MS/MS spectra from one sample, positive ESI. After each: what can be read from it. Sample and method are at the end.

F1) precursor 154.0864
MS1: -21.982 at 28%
Dominant (over 60%): m/z 84.081 [C5H10N+]
Major (25 to 60%): m/z 136.076 [C8H10NO+]; 154.086 [precursor]; 126.091 [C7H12NO+]
Minor (5 to 25%): m/z 108.081 [C7H10N+]; 56.050 [C3H6N+]
Trace (up to 5%): m/z 93.058; 80.050
ID: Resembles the [M+H]+ spectrum of 1-acetylpiperidine-2-carboxylic acid (CC(=O)N1CCCCC1C(=O)O, m/z 172.0968); the precursor differs by -H2O. 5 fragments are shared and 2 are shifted. Ion formula C8H12NO2+. The scaffold is a hypothesis. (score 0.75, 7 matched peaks). Observed at 0.6 min. Collision energy 57.

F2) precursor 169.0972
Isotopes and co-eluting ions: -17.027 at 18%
Dominant (over 60%): m/z 151.087 [C8H11N2O+]; 169.097 [precursor]
Major (25 to 60%): m/z 121.076 [C7H9N2+]; 133.076 [C8H9N2+]
Minor (5 to 25%): m/z 109.076 [C6H9N2+]; 125.071; 70.066; 80.050 [C5H6N+]; 108.068 [C6H8N2+•]; 107.061 [C6H7N2+]; 78.034 [C5H4N+]
Trace (up to 5%): m/z 139.086; 66.034; 120.068; 94.066 [C6H8N+]; 53.039; 93.057; 90.903; 123.092 [C7H11N2+]
ID: Level 3: related to the [M+H]+ ion of 5-acetyl-2,6-dimethyl-2,3-dihydro-1H-pyridin-4-one, CC(=O)C1=C(C)NC(C)CC1=O, with +N -CH (+0.9952 Da). (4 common, 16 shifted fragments) Likely C8H12N2O2, observed as [M+H]+. Treat the relationship as a lead only. Observed at 0.7 min. Collision energy 57.

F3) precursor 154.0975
Dominant (over 60%): m/z 84.081 [C5H10N+]
Major (25 to 60%): m/z 154.098 [precursor]; 136.076
Minor (5 to 25%): m/z 108.081; 126.103 [C6H12N3+]; 109.053; 124.075; 126.091; 56.050 [C3H6N+]; 80.050 [C5H6N+]
Trace (up to 5%): m/z 67.055 [C5H7+]; 108.045 [C6H6NO+]; 95.049
ID: The ion is C7H12N3O+. Confidence 0.95. Observed at 1.6 min. Collision energy 57.

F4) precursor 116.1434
Dominant (over 60%): m/z 74.097 [C4H12N+]; 116.144 [precursor]
Major (25 to 60%): m/z 70.066
Minor (5 to 25%): m/z 86.072
Trace (up to 5%): m/z 104.082; 72.081
ID: C7H18N+; most likely C7H17N as [M+H]+. No structure assigned. Confidence 0.91. Observed at 1.8 min. Collision energy 57.
Structure candidates for C7H17N [M+H]+, most likely first: CCCN(CC)CC: 0.17; N-methyl-N-propan-2-ylpropan-1-amine, CCCN(C)C(C)C: 0.13; N-methyl-N-propylpropan-1-amine, CCCN(C)CCC: 0.04; none of these: 0.66

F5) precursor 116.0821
Dominant (over 60%): m/z 116.082 [precursor]; 98.072 [C4H8N3+]
Minor (5 to 25%): m/z 72.056; 60.056; 57.034 [C3H5O+]; 74.061 [C3H8NO+]; 70.066; 74.097
Trace (up to 5%): m/z 56.050 [C3H6N+]; 69.045
ID: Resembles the [M+H]+ spectrum of 3-Guanidinopropionic acid (N=C(N)NCCC(=O)O, m/z 132.0768); the precursor differs by -O. 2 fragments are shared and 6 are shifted. That gives C4H9N3O ([M+H]+). Treat the relationship as a lead only. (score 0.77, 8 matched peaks). Observed at 2.1 min. Collision energy 57.

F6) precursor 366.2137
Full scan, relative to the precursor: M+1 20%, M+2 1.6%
Dominant (over 60%): m/z 110.072 [C5H8N3+]; 251.150 [C12H19N4O2+]
Major (25 to 60%): m/z 166.061 [C7H8N3O2+]; 234.124 [C12H16N3O2+]
Minor (5 to 25%): m/z 366.213 [precursor]; 83.061 [C4H7N2+]; 93.045 [C5H5N2+]; 86.097 [C5H12N+]; 223.155 [C11H19N4O+]; 178.134 [C10H16N3+]; 95.061 [C5H7N2+]; 235.119 [C11H15N4O2+]; 253.130 [C11H17N4O3+]; 81.045 [C4H5N2+]; 56.050 [C3H6N+]; 70.066 [C4H8N+]
Trace (up to 5%): m/z 82.053; 156.077 [C6H10N3O2+]; 190.134; 116.071; 138.066; 69.070
ID: C17H28N5O4+; most likely C17H27N5O4 as [M+H]+. No structure assigned. Confidence 0.95. Observed at 2.7 min. Collision energy 57.
Structure candidates for C17H27N5O4 [M+H]+, most likely first: CC(C)CC(N)C(=O)NC(Cc1cnc[nH]1)C(=O)N1CCCC1C(=O)O: 0.47; CCC(C)C(N)C(=O)NC(Cc1cnc[nH]1)C(=O)N1CCCC1C(=O)O: 0.11; none of these: 0.42

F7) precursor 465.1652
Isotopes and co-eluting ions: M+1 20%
Dominant (over 60%): m/z 245.077 [C9H13N2O6+]; 127.087 [C6H11N2O+]
Major (25 to 60%): m/z 263.088 [C9H15N2O7+]; 203.085 [C8H15N2O2S+]; 61.011 [C2H5S+]; 84.045 [C4H6NO+]; 175.090 [C7H15N2OS+]; 56.050 [C3H6N+]; 134.045 [C4H8NO4+]; 82.066 [C5H8N+]
Minor (5 to 25%): m/z 104.053 [C4H10NS+]; 332.127; 70.066 [C4H8N+]; 102.055 [C4H8NO2+]; 74.024 [C2H4NO2+]; 88.040 [C3H6NO2+]; 394.128
Trace (up to 5%): m/z 261.089; 227.066 [C9H11N2O5+]; 465.161 [precursor]; 181.061; 188.073; 110.071; 116.035
ID: C17H29N4O9S+; most likely C17H28N4O9S as [M+H]+. No structure assigned. Class: Polypeptides. Confidence 0.96. Observed at 2.8 min. Collision energy 57.
Structure candidates for C17H28N4O9S [M+H]+, most likely first: CSCCC(NC(=O)C(C)N)C(=O)NC(CCC(=O)O)C(=O)NC(CC(=O)O)C(=O)O (in silico): 0.18; none of these: 0.82

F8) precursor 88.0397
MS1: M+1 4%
Dominant (over 60%): m/z 88.040 [precursor]
Trace (up to 5%): m/z 70.029 [C3H4NO+]; 70.066; 60.082; 71.013 [C3H3O2+]
ID: C3H6NO2+; most likely C3H5NO2 as [M+H]+. No structure assigned. Confidence 0.90. Observed at 2.9 min. Collision energy 57.
Structure candidates for C3H5NO2 [M+H]+, most likely first: 2-Oxazolidinone, O=C1NCCO1: 0.25; Dehydroalanine, C=C(N)C(=O)O: 0.23; 3-aminooxetan-2-one, NC1COC1=O: 0.04; aziridine-2-carboxylic acid, O=C(O)C1CN1: 0.04; none of these: 0.44

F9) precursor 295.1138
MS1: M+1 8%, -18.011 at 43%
Dominant (over 60%): m/z 259.093 [C10H15N2O6+]
Major (25 to 60%): m/z 211.072 [C9H11N2O4+]
Minor (5 to 25%): m/z 277.105; 70.066 [C4H8N+]; 84.081 [C5H10N+]; 86.097 [C5H12N+]; 87.056 [C3H7N2O+]; 97.029 [C5H5O2+]; 81.034 [C5H5O+]; 133.061 [C4H9N2O3+]; 122.060 [C7H8NO+]; 194.045 [C9H8NO4+]; 108.045 [C6H6NO+]; 84.045 [C4H6NO+]; 241.082 [C10H13N2O5+]; 82.029 [C4H4NO+]; 56.050 [C3H6N+]; 69.034 [C4H5O+]; 96.045 [C5H6NO+]; 259.124; 150.055 [C8H8NO2+]; 154.049 [C7H8NO3+]; 295.114 [precursor]; 152.035 [C7H6NO3+]
Trace (up to 5%): m/z 112.040 [C5H6NO2+]; 156.066 [C7H10NO3+]; 213.087 [C9H13N2O4+]; 120.046
ID: C10H19N2O8+; most likely C10H18N2O8 as [M+H]+. No structure assigned. Confidence 0.95. Observed at 2.9 min. Collision energy 57.
Structure candidates for C10H18N2O8 [M+H]+, most likely first: NC(=O)CC(N)C(=O)OC(C=O)C(O)C(O)C(O)CO: 0.10; Fructose-asparagine, NC(=O)CC(NCC(=O)C(O)C(O)C(O)CO)C(=O)O: 0.03; none of these: 0.87

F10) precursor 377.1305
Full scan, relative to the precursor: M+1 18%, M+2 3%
Dominant (over 60%): m/z 84.081 [C5H10N+]; 84.045 [C4H6NO+]; 133.061 [C4H9N2O3+]
Major (25 to 60%): m/z 245.077 [C9H13N2O6+]; 102.055 [C4H8NO2+]; 217.082 [C8H13N2O5+]; 56.050 [C3H6N+]; 129.102 [C6H13N2O+]
Minor (5 to 25%): m/z 74.024 [C2H4NO2+]; 87.056 [C3H7N2O+]; 70.066 [C4H8N+]; 70.029 [C3H4NO+]; 88.040 [C3H6NO2+]; 377.130 [precursor]; 244.093 [C9H14N3O5+]; 74.060 [C3H8NO+]; 182.045 [C8H8NO4+]; 147.113 [C6H15N2O2+]; 110.071 [C5H8N3+]; 130.050 [C5H8NO3+]; 154.050 [C7H8NO3+]; 85.029 [C4H5O2+]; 130.087 [C6H12NO2+]
Trace (up to 5%): m/z 360.103; 359.193; 83.061 [C4H7N2+]; 86.097 [C5H12N+]; 227.065
ID: C13H21N4O9+; most likely C13H20N4O9 as [M+H]+. No structure assigned. Confidence 0.94. Observed at 3.0 min. Collision energy 57.
Structure candidates for C13H20N4O9 [M+H]+, most likely first: Asp-Glu-Asn, NC(=O)CC(NC(=O)C(CCC(=O)O)NC(=O)C(N)CC(=O)O)C(=O)O: 0.46; Glu-Asp-Asn, NC(=O)CC(NC(=O)C(CC(=O)O)NC(=O)C(N)CCC(=O)O)C(=O)O: 0.03; none of these: 0.51

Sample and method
Mass spectrometer: Thermo Q Exactive HF hybrid Orbitrap
Preparation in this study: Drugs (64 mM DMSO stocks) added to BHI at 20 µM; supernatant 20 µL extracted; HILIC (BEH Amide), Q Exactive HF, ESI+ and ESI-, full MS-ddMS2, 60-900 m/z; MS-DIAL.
Run details: dose: 20 µM; medium: Brain Heart Infusion; material: bacterial growth medium; run type: medium control; factor: Flumazenil
Project: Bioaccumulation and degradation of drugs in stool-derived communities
